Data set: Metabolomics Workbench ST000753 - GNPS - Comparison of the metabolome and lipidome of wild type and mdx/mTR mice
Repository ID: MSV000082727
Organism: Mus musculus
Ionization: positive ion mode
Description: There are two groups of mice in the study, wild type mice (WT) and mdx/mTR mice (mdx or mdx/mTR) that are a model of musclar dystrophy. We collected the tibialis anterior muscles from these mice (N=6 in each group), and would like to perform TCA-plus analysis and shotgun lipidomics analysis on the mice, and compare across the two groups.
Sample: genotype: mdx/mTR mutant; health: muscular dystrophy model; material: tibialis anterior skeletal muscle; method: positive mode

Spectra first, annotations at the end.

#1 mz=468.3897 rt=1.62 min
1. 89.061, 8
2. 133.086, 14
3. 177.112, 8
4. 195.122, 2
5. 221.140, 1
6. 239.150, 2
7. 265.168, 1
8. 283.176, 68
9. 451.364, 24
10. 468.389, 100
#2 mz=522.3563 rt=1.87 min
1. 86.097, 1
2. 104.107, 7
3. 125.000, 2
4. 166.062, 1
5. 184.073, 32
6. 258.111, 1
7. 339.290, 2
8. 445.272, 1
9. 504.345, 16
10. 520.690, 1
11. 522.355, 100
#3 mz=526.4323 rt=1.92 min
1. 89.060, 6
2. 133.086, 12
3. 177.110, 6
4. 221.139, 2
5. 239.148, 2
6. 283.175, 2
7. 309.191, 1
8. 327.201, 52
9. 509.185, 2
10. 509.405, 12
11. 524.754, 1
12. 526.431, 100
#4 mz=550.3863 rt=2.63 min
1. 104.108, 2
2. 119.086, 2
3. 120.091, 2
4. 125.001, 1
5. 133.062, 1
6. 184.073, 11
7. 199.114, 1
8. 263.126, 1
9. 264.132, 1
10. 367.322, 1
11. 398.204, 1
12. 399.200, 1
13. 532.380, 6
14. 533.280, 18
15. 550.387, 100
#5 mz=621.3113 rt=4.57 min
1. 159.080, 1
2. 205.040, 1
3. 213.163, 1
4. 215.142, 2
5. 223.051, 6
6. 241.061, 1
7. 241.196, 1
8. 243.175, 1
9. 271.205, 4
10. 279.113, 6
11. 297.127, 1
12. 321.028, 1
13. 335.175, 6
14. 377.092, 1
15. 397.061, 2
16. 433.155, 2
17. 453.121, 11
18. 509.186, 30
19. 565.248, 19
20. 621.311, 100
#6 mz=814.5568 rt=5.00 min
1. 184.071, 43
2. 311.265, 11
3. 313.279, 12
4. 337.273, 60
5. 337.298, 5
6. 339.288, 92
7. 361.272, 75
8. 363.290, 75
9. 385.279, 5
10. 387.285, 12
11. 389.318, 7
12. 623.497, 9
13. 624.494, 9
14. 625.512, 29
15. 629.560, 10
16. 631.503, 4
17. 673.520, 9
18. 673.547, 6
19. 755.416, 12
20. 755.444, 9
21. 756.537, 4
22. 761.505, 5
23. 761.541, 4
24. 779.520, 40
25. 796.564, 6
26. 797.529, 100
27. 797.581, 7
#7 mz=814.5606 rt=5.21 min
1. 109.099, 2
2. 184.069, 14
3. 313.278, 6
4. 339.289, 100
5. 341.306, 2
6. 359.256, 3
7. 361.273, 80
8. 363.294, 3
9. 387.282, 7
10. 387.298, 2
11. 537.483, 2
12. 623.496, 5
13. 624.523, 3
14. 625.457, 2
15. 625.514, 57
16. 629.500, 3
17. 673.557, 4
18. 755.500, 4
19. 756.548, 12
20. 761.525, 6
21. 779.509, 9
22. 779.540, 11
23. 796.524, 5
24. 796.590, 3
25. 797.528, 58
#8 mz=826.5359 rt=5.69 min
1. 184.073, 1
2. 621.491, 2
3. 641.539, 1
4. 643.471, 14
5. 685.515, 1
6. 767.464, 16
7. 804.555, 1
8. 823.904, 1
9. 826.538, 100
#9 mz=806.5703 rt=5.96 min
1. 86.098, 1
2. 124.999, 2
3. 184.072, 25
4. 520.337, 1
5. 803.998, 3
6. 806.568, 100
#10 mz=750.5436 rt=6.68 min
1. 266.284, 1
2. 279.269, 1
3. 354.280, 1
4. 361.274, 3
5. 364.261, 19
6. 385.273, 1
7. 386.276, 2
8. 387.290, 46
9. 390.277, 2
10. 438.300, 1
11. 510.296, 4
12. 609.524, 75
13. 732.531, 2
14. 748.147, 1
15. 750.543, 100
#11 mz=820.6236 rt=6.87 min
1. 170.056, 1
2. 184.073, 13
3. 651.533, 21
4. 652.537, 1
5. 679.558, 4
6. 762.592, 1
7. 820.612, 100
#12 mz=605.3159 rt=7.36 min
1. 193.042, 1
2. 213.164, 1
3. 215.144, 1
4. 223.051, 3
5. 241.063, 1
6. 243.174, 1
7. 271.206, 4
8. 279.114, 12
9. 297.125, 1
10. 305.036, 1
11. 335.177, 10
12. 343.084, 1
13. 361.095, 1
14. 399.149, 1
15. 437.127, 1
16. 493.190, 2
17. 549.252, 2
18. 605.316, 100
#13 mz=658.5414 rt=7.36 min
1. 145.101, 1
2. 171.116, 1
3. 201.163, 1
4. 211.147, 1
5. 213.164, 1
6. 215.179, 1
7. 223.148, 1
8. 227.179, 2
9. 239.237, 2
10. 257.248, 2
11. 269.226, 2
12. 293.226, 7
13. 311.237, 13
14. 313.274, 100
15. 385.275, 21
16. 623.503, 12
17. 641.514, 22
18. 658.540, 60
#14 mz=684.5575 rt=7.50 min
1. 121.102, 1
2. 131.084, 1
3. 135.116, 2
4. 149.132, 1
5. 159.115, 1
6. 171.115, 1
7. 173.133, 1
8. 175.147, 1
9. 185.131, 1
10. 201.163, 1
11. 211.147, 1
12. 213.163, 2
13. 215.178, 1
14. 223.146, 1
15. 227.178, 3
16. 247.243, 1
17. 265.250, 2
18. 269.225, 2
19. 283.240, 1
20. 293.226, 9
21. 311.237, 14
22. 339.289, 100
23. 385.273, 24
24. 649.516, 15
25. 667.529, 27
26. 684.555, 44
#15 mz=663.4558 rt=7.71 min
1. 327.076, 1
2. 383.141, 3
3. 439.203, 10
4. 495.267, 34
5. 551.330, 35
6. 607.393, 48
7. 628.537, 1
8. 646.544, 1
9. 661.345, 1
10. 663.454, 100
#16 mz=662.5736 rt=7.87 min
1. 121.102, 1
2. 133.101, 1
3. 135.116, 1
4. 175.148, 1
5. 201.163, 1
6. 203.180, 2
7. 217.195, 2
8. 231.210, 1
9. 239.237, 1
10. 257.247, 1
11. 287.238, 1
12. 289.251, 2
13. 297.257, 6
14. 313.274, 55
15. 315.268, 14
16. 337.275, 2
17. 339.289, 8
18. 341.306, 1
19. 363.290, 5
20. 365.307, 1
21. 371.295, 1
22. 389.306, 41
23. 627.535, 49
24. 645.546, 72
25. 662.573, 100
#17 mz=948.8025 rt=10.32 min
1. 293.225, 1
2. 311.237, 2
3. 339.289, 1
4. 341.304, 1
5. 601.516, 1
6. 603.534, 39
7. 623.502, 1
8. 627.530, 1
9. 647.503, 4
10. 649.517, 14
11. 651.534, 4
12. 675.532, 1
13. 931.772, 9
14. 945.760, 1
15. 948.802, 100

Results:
1 (468.3897): Ion C24H54NO7+, likely [M+NH4]+ of C24H50O7; structure open.
Peaks:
- m/z 283.176 C12H27O7+
- m/z 451.364 C24H51O7+
- m/z 468.389 C24H54NO7+ precursor
Chance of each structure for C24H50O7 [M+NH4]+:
- Hexaethylene glycol monododecyl ether, CCCCCCCCCCCCOCCOCCOCCOCCOCCOCCO 45%
- CCCCCCCCCCC(C)OCCOCCOCCOCCOCCOCCO (in silico) 4%
- CCCCCCCC(CCCC)OCCOCCOCCOCCOCCOCCO 3%
- none of these 48%
2 (522.3563): Level 3: LPC 18:1 | C26H52NO7P | [M+H]+.
Peaks:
- m/z 104.107 C5H14NO+
- m/z 125.000 C2H6O4P+
- m/z 184.073 C5H15NO4P+
- m/z 339.290 C21H39O3+
- m/z 504.345 C26H51NO6P+
- m/z 522.355 C26H53NO7P+ precursor
3 (526.4323): Ion C27H60NO8+, likely [M+NH4]+ of C27H56O8; structure open. Estimated probability 0.92.
Peaks:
- m/z 283.175 C12H27O7+
- m/z 327.201 C14H31O8+
- m/z 509.405 C27H57O8+
- m/z 526.431 C27H60NO8+ precursor
4 (550.3863): lysophosphatidylcholine; LPC 20:1; C28H56NO7P; [M+H]+.
Peaks:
- m/z 104.108 C5H14NO+
- m/z 119.086 C9H11+
- m/z 125.001 C2H6O4P+
- m/z 184.073 C5H15NO4P+
- m/z 550.387 C28H57NO7P+ precursor
5 (621.3113): Ion C33H51O7P2+, likely [M+H]+ of C33H50O7P2; structure open. Estimated probability 0.95.
Peaks:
- m/z 215.142 C15H19O+
- m/z 271.205 C19H27O+
- m/z 397.061 C17H19O7P2+
- m/z 433.155 C19H31O7P2+
- m/z 453.121 C21H27O7P2+
- m/z 509.186 C25H35O7P2+
- m/z 565.248 C29H43O7P2+
- m/z 621.311 C33H51O7P2+ precursor
Chance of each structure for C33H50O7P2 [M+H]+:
- CC(C)(C)c1ccc(OP2OCC3(CO2)COP(=O)(Oc2ccc(C(C)(C)C)cc2C(C)(C)C)OC3)c(C(C)(C)C)c1 30%
- CC(C)(C)c1ccc(OP2(=O)OCC3(CO2)COP(=O)(c2ccc(C(C)(C)C)cc2C(C)(C)C)OC3)c(C(C)(C)C)c1 (in silico) 4%
- none of these 66%
6 (814.5568): Ion C44H81NO10P+, likely [M+NH4]+ of C44H77O10P; structure open.
Peaks:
- m/z 337.273 C21H37O3+
- m/z 339.288 C21H39O3+
- m/z 361.272 C23H37O3+
- m/z 363.290 C23H39O3+
- m/z 624.494 C33H71NO7P+
- m/z 629.560 C38H78O4P+
- m/z 779.520 C44H76O9P+
- m/z 797.529 C44H78O10P+
7 (814.5606): Level 3: PG 38:5 | C44H77O10P | [M+NH4]+. Sum composition; the individual chains are not resolved.
Peaks:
- m/z 339.289 C21H39O3+
- m/z 361.273 C23H37O3+
- m/z 797.528 C44H78O10P+
8 (826.5359): Ion C46H78NNaO8P+, likely [M+Na]+ of C46H78NO8P; structure open.
Peaks:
- m/z 767.464 C43H69NaO8P+
- m/z 826.538 C46H78NNaO8P+ precursor
9 (806.5703): Level 3: PC 38:6 | C46H80NO8P | [M+H]+. Only the total of carbons and double bonds is known.
Peaks:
- m/z 124.999 C2H6O4P+
- m/z 184.072 C5H15NO4P+
- m/z 806.568 C46H81NO8P+ precursor
10 (750.5436): Ion C43H77NO7P+, likely [M+H]+ of C43H76NO7P; structure open. Estimated probability 0.99.
Peaks:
- m/z 361.274 C23H37O3+
- m/z 387.290 C25H39O3+
- m/z 510.296 C27H45NO6P+
- m/z 609.524 C41H69O3+
- m/z 750.543 C43H77NO7P+ precursor
11 (820.6236): [M+H]+ of PC O-40:6, C48H86NO7P (rule-based lipid annotation). Sum composition; the individual chains are not resolved.
Peaks:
- m/z 184.073 C5H15NO4P+
- m/z 820.612 C48H87NO7P+ precursor
12 (605.3159): Level 2: Bis (2,4-di-tert-butylphenyl) pentaerythritol diphosphite | C33H50O6P2 | [M+H]+ | C(C)(C)(C)c1cc(C(C)(C)C)ccc1OP1OCC2(COP(Oc3ccc(C(C)(C)C)cc3C(C)(C)C)OC2)CO1.
Peaks:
- m/z 213.164 C16H21+
- m/z 215.144 C15H19O+
- m/z 223.051 C11H12O3P+
- m/z 243.174 C17H23O+
- m/z 271.206 C19H27O+
- m/z 279.114 C15H20O3P+
- m/z 335.177 C19H28O3P+
- m/z 605.316 C33H51O6P2+ precursor
13 (658.5414): Head-group and chain ions give diacylglycerol: DG 16:0_22:6, C41H68O5, [M+NH4]+.
Peaks:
- m/z 293.226 C22H29+
- m/z 311.237 C22H31O+
- m/z 313.274 C19H37O3+
- m/z 385.275 C25H37O3+
- m/z 623.503 C41H67O4+
- m/z 641.514 C41H69O5+
- m/z 658.540 C41H72NO5+ precursor
14 (684.5575): diacylglycerol; DG 18:1_22:6; C43H70O5; [M+NH4]+.
Peaks:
- m/z 293.226 C22H29+
- m/z 311.237 C22H31O+
- m/z 339.289 C21H39O3+
- m/z 385.273 C25H37O3+
- m/z 649.516 C43H69O4+
- m/z 667.529 C43H71O5+
- m/z 684.555 C43H74NO5+ precursor
15 (663.4558): Putatively Tris(2,4-di-tert-butylphenyl)phosphate (C42H63O4P, [M+H]+): c1cc(C(C)(C)C)cc(C(C)(C)C)c1OP(=O)(Oc1ccc(C(C)(C)C)cc1C(C)(C)C)Oc1ccc(C(C)(C)C)cc1C(C)(C)C.
Peaks:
- m/z 383.141 C22H24O4P+
- m/z 439.203 C26H32O4P+
- m/z 495.267 C30H40O4P+
- m/z 551.330 C34H48O4P+
- m/z 607.393 C38H56O4P+
- m/z 663.454 C42H64O4P+ precursor
16 (662.5736): Fragments are those of a diacylglycerol. Mass fits DG 16:0_22:4, C41H72O5, as [M+NH4]+.
Peaks:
- m/z 297.257 C22H33+
- m/z 313.274 C19H37O3+
- m/z 315.268 C22H35O+
- m/z 339.289 C21H39O3+
- m/z 363.290 C23H39O3+
- m/z 389.306 C25H41O3+
- m/z 627.535 C41H71O4+
- m/z 645.546 C41H73O5+
- m/z 662.573 C41H76NO5+ precursor
17 (948.8025): Level 3: TG 58:8 | C61H102O6 | [M+NH4]+.
Peaks:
- m/z 311.237 C22H31O+
- m/z 603.534 C39H71O4+
- m/z 647.503 C43H67O4+
- m/z 649.517 C43H69O4+
- m/z 651.534 C43H71O4+
- m/z 931.772 C61H103O6+
- m/z 948.802 C61H106NO6+ precursor
